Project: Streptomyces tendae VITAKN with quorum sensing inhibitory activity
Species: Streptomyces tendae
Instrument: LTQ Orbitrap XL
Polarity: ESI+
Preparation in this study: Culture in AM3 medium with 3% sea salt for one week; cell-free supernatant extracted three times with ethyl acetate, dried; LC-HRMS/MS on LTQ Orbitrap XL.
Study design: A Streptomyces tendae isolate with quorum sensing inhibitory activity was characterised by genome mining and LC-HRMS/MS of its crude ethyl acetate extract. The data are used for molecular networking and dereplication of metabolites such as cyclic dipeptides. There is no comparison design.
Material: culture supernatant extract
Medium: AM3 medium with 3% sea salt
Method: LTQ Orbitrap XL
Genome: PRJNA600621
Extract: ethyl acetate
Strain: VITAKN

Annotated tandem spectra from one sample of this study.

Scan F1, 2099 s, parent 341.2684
99.007:0.310 C4H3O3+
117.018:1.000 C4H5O4+
153.955:0.038
190.109:0.036
200.252:0.132
213.058:0.057
229.143:0.296 C12H21O4+
240.268:0.089
242.025:0.045
285.184:0.066
295.194:0.455
299.167:0.069
309.289:0.500
323.330:0.073
Interpretation: Ion C20H37O4+, likely [M+H]+ of C20H36O4; structure open.
Ranked candidates for C20H36O4 [M+H]+: 5% 2-Butenedioic acid (2Z)-, dioctyl ester, CCCCCCCCOC(=O)C=CC(=O)OCCCCCCCC; 5% Bis(2-ethylhexyl), CCCCC(CC)COC(=O)C=CC(=O)OCC(CC)CCCC; 90% not listed

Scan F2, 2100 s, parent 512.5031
130.020:0.021
200.250:0.094
228.232:0.154 C14H30NO+
242.026:0.028
255.232:0.165 C16H31O2+
256.263:1.000 C16H34NO+
274.273:0.024
283.263:0.967 C18H35O2+
284.294:0.238 C18H38NO+
288.999:0.022
293.810:0.021
311.294:0.194 C20H39O2+
407.403:0.022
490.535:0.021
Interpretation: Composition C32H66NO3+; not identified further.
Ranked candidates for C32H65NO3 [M+H]+: 14% 2-[dodecyl(2-hydroxyethyl)amino]ethyl hexadecanoate, CCCCCCCCCCCCCCCC(=O)OCCN(CCO)CCCCCCCCCCCC; 86% not listed

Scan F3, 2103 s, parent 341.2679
99.007:0.292 C4H3O3+
117.018:1.000 C4H5O4+
129.956:0.033
130.007:0.059
130.036:0.035
200.250:0.036
200.254:0.116
229.143:0.335 C12H21O4+
240.268:0.109
285.185:0.042
295.194:0.337
299.167:0.052
309.290:0.508
323.330:0.052
Interpretation: Ion C20H37O4+, likely [M+H]+ of C20H36O4; structure open. Likely class: Fatty Acyls.
Ranked candidates for C20H36O4 [M+H]+: 5% 2-Butenedioic acid (2Z)-, dioctyl ester, CCCCCCCCOC(=O)C=CC(=O)OCCCCCCCC; 5% Bis(2-ethylhexyl), CCCCC(CC)COC(=O)C=CC(=O)OCC(CC)CCCC; 90% not listed

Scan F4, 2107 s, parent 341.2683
99.007:0.272 C4H3O3+
117.018:1.000 C4H5O4+
129.984:0.043
129.990:0.045
200.253:0.154
229.143:0.240 C12H21O4+
267.268:0.041 C18H35O+ loss of C2H2O3
285.184:0.058
285.278:0.087 C18H37O2+ loss of C2O2
295.194:0.386
299.166:0.073
309.289:0.183
309.757:0.040
323.330:0.048
Interpretation: Ion C20H37O4+, likely [M+H]+ of C20H36O4; structure open.
Ranked candidates for C20H36O4 [M+H]+: 5% 2-Butenedioic acid (2Z)-, dioctyl ester, CCCCCCCCOC(=O)C=CC(=O)OCCCCCCCC; 5% Bis(2-ethylhexyl), CCCCC(CC)COC(=O)C=CC(=O)OCC(CC)CCCC; 90% not listed

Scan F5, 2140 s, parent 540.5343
200.252:0.065
255.231:0.097 C16H31O2+
256.263:0.750 C16H34NO+
283.263:0.356 C18H35O2+
284.294:0.394 C18H38NO+
307.108:0.022
311.294:1.000 C20H39O2+
312.326:0.170 C20H42NO+
Interpretation: Composition C34H70NO3+; not identified further.

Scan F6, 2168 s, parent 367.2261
255.101:0.300 C16H15O3+
283.169:0.069 C19H23O2+ loss of C5H8O
311.164:1.000 C20H23O3+ loss of C4H8
311.236:0.045 C22H31O+ loss of C2O2
339.231:0.559 C23H31O2+ loss of CO
Interpretation: Composition C24H31O3+; not identified further.

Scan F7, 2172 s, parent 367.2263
255.101:0.282 C16H15O3+
283.169:0.057 C19H23O2+ loss of C5H8O
311.163:1.000 C20H23O3+ loss of C4H8
311.236:0.043 C22H31O+ loss of C2O2
339.231:0.537 C23H31O2+ loss of CO
349.346:0.033
Interpretation: Composition C24H31O3+; not identified further.

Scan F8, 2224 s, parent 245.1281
76.069:0.035
91.054:0.036
120.080:0.945 C8H10N+
130.002:0.039
130.010:0.038
130.900:0.038
136.140:0.045
150.193:0.051
154.163:0.037
200.256:0.149
217.133:1.000 C13H17N2O+ loss of CO
220.120:0.038
241.810:0.037
242.026:0.050
Interpretation: Composition C14H17N2O2+; not identified further.

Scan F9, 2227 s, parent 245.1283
77.893:0.036
87.960:0.032
120.080:0.997 C8H10N+
130.000:0.051
130.021:0.063
130.044:0.040
149.923:0.033
150.188:0.038
176.798:0.038
177.817:0.034
200.256:0.133
213.036:0.040
217.133:1.000 C13H17N2O+ loss of CO
242.028:0.040
Interpretation: Composition C14H17N2O2+; not identified further.
Ranked candidates for C14H16N2O2 [M+H]+: 26% cyclo(L-Phe-D-Pro), O=C1NC(Cc2ccccc2)C(=O)N2CCCC12; 74% not listed

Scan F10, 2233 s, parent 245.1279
104.998:0.039
120.080:1.000 C8H10N+
129.999:0.041
153.051:0.043
177.210:0.042
189.181:0.041
197.100:0.038
200.256:0.192
213.036:0.051
215.771:0.037
217.133:0.934 C13H17N2O+ loss of CO
231.993:0.045
242.027:0.039
Interpretation: Composition C14H17N2O2+; not identified further.
Ranked candidates for C14H16N2O2 [M+H]+: 31% cyclo(L-Phe-D-Pro), O=C1NC(Cc2ccccc2)C(=O)N2CCCC12; 69% not listed

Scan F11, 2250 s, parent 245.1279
72.009:0.049 C2H2NO2+
76.001:0.043
83.037:0.044
120.080:1.000 C8H10N+
124.979:0.045
130.012:0.047
130.029:0.051
130.037:0.053
130.050:0.046
200.173:0.041
200.254:0.171
215.002:0.046
217.133:0.856 C13H17N2O+ loss of CO
242.029:0.054
Interpretation: Composition C14H17N2O2+; not identified further.
Ranked candidates for C14H16N2O2 [M+H]+: 43% cyclo(L-Phe-D-Pro), O=C1NC(Cc2ccccc2)C(=O)N2CCCC12; 9% CC1C(=O)N2CCCC2C(=O)N1c1ccccc1; 48% not listed

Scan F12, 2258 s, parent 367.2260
255.101:0.278 C16H15O3+
283.169:0.058 C19H23O2+ loss of C5H8O
311.164:1.000 C20H23O3+ loss of C4H8
311.237:0.036
339.231:0.537 C23H31O2+ loss of CO
Interpretation: Composition C24H31O3+; not identified further.

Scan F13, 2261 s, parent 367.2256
255.101:0.255 C16H15O3+
283.169:0.052 C19H23O2+ loss of C5H8O
311.164:1.000 C20H23O3+ loss of C4H8
311.237:0.030
339.231:0.496 C23H31O2+ loss of CO
Interpretation: Composition C24H31O3+; not identified further.

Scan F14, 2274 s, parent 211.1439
70.065:0.066 C4H8N+
90.881:0.054
103.976:0.053
130.008:0.060
130.013:0.055
130.028:0.064
130.051:0.059
138.128:0.102 C9H16N+ loss of C2H3NO2
141.075:0.052
155.154:0.193 C9H19N2+ loss of C2O2
183.149:1.000 C10H19N2O+ loss of CO
193.219:0.052
194.117:0.185 C11H16NO2+ loss of NH3
200.256:0.299
Interpretation: Composition C11H19N2O2+; not identified further.
Ranked candidates for C11H18N2O2 [M+H]+: 34% Cyclo(proline-leucine), CC(C)CC1NC(=O)C2CCCN2C1=O; 66% not listed

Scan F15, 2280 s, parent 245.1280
72.009:0.088 C2H2NO2+
113.139:0.052
120.080:1.000 C8H10N+
130.012:0.053
130.017:0.058
130.029:0.062
136.141:0.053
191.901:0.054
200.176:0.069
200.253:0.079
200.258:0.225
214.247:0.054
217.133:0.851 C13H17N2O+ loss of CO
231.191:0.059
Interpretation: Composition C14H17N2O2+; not identified further.
Ranked candidates for C14H16N2O2 [M+H]+: 43% cyclo(L-Phe-D-Pro), O=C1NC(Cc2ccccc2)C(=O)N2CCCC12; 6% CC1C(=O)N2CCCC2C(=O)N1c1ccccc1; 51% not listed

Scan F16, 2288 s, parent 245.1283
81.955:0.059
93.026:0.060
120.080:0.948 C8H10N+
129.999:0.079
130.008:0.064
130.018:0.097
130.033:0.084
130.040:0.067
133.877:0.069
180.797:0.062
195.220:0.059
200.256:0.226
217.133:1.000 C13H17N2O+ loss of CO
Interpretation: Composition C14H17N2O2+; not identified further.
Ranked candidates for C14H16N2O2 [M+H]+: 43% cyclo(L-Phe-D-Pro), O=C1NC(Cc2ccccc2)C(=O)N2CCCC12; 7% CC1C(=O)N2CCCC2C(=O)N1c1ccccc1; 50% not listed

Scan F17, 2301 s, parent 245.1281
75.078:0.076
84.888:0.071
120.080:1.000 C8H10N+
129.988:0.099
129.992:0.106
130.004:0.103
130.028:0.090
159.157:0.071
166.188:0.073
171.061:0.071
200.252:0.328
211.023:0.071
217.133:0.918 C13H17N2O+ loss of CO
219.247:0.073
Interpretation: Composition C14H17N2O2+; not identified further.
Ranked candidates for C14H16N2O2 [M+H]+: 43% cyclo(L-Phe-D-Pro), O=C1NC(Cc2ccccc2)C(=O)N2CCCC12; 7% CC1C(=O)N2CCCC2C(=O)N1c1ccccc1; 50% not listed

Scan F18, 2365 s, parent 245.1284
103.107:0.079
120.080:1.000 C8H10N+
130.012:0.079
130.029:0.090
130.033:0.106
130.037:0.089
147.011:0.076
148.029:0.080
157.136:0.079
178.926:0.078
200.252:0.333
217.133:0.752 C13H17N2O+ loss of CO
234.182:0.089
235.123:0.077
Interpretation: Composition C14H17N2O2+; not identified further.
Ranked candidates for C14H16N2O2 [M+H]+: 43% cyclo(L-Phe-D-Pro), O=C1NC(Cc2ccccc2)C(=O)N2CCCC12; 6% CC1C(=O)N2CCCC2C(=O)N1c1ccccc1; 51% not listed

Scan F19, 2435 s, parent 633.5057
383.315:0.066 C23H43O4+
405.297:0.328 C23H42NaO4+
411.346:0.211 C25H47O4+
433.328:1.000 C25H46NaO4+
439.377:0.179 C27H51O4+
461.359:0.589 C27H50NaO4+
467.408:0.138 C29H55O4+
489.390:0.454 C29H54NaO4+
600.979:0.042
601.008:0.065
601.055:0.081
601.109:0.043
601.135:0.040
601.170:0.040
Interpretation: Best ion formula, uncertain: C37H70NaO6+.

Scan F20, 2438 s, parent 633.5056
383.315:0.109 C23H43O4+
405.297:0.447 C23H42NaO4+
411.346:0.240 C25H47O4+
433.328:1.000 C25H46NaO4+
439.378:0.122 C27H51O4+
461.359:0.548 C27H50NaO4+
467.409:0.187 C29H55O4+
489.391:0.683 C29H54NaO4+
600.861:0.021
600.919:0.032
600.934:0.034
600.957:0.028
600.982:0.029
601.055:0.021
Interpretation: Best ion formula, uncertain: C37H70NaO6+.

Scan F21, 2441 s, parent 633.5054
383.315:0.145 C23H43O4+
405.297:0.671 C23H42NaO4+
411.346:0.193 C25H47O4+
433.328:0.787 C25H46NaO4+
439.378:0.079 C27H51O4+
461.359:0.286 C27H50NaO4+
467.409:0.287 C29H55O4+
489.391:1.000 C29H54NaO4+
600.967:0.032
601.015:0.032
601.039:0.032
Interpretation: Best ion formula, uncertain: C37H70NaO6+.

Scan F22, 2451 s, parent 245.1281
75.997:0.061
78.091:0.071
102.961:0.060
103.015:0.060
120.080:0.870 C8H10N+
130.015:0.062
133.970:0.062
150.181:0.080
150.190:0.086
206.019:0.062
209.109:0.072
217.133:1.000 C13H17N2O+ loss of CO
235.247:0.061
241.193:0.061
Interpretation: Composition C14H17N2O2+; not identified further.
Ranked candidates for C14H16N2O2 [M+H]+: 43% cyclo(L-Phe-D-Pro), O=C1NC(Cc2ccccc2)C(=O)N2CCCC12; 5% CC1C(=O)N2CCCC2C(=O)N1c1ccccc1; 52% not listed

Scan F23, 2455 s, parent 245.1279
120.081:1.000 C8H10N+
130.011:0.088
130.015:0.089
130.039:0.087
153.983:0.067
171.159:0.068
177.813:0.067
195.909:0.077
200.178:0.079
206.982:0.068
217.133:0.828 C13H17N2O+ loss of CO
228.102:0.067 C14H14NO2+ loss of NH3
231.106:0.070
231.973:0.076
Interpretation: Composition C14H17N2O2+; not identified further.
Ranked candidates for C14H16N2O2 [M+H]+: 43% cyclo(L-Phe-D-Pro), O=C1NC(Cc2ccccc2)C(=O)N2CCCC12; 5% CC1C(=O)N2CCCC2C(=O)N1c1ccccc1; 52% not listed

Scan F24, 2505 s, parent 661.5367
405.297:0.058 C23H42NaO4+
411.346:0.038
433.328:0.167 C25H46NaO4+
439.377:0.267 C27H51O4+
461.359:1.000 C27H50NaO4+
467.408:0.051 C29H55O4+
489.391:0.203 C29H54NaO4+
495.440:0.030
517.422:0.086 C31H58NaO4+
600.865:0.021
600.939:0.041
600.987:0.024
Interpretation: Best ion formula, uncertain: C39H74NaO6+.

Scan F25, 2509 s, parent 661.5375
383.316:0.027
405.297:0.152 C23H42NaO4+
411.346:0.064 C25H47O4+
433.328:0.289 C25H46NaO4+
439.378:0.257 C27H51O4+
461.359:1.000 C27H50NaO4+
467.409:0.067 C29H55O4+
489.391:0.264 C29H54NaO4+
495.440:0.081 C31H59O4+
517.422:0.300 C31H58NaO4+
601.091:0.030
601.128:0.037
601.159:0.023
601.200:0.022
Interpretation: Best ion formula, uncertain: C39H74NaO6+.

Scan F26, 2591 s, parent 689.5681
433.328:0.076 C25H46NaO4+
439.378:0.139 C27H51O4+
461.359:0.602 C27H50NaO4+
467.409:0.217 C29H55O4+
489.391:1.000 C29H54NaO4+
517.422:0.103 C31H58NaO4+
545.454:0.029
600.885:0.026
600.966:0.024
600.997:0.059
601.016:0.057
601.121:0.034
601.154:0.070
601.184:0.056
Interpretation: Ion C41H78NaO6+, likely [M+Na]+ of C41H78O6; structure open.

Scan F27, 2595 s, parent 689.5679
433.328:0.097 C25H46NaO4+
439.378:0.141 C27H51O4+
461.360:0.581 C27H50NaO4+
467.409:0.248 C29H55O4+
489.391:1.000 C29H54NaO4+
495.441:0.039
517.422:0.138 C31H58NaO4+
545.454:0.063 C33H62NaO4+
601.417:0.039
601.442:0.039
601.498:0.043
601.544:0.054
601.587:0.041 C39H78NaO2+ loss of C2O4
601.616:0.029
Interpretation: Ion C41H78NaO6+, likely [M+Na]+ of C41H78O6; structure open. Likely class: Glycerolipids.

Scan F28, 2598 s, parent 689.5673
405.297:0.075 C23H42NaO4+
433.328:0.129 C25H46NaO4+
439.377:0.125 C27H51O4+
461.359:0.583 C27H50NaO4+
467.409:0.249 C29H55O4+
489.391:1.000 C29H54NaO4+
495.440:0.038
517.422:0.161 C31H58NaO4+
523.471:0.052 C33H63O4+
545.453:0.179 C33H62NaO4+
601.425:0.042
601.476:0.044
601.593:0.053
601.622:0.057
Interpretation: Ion C41H78NaO6+, likely [M+Na]+ of C41H78O6; structure open.
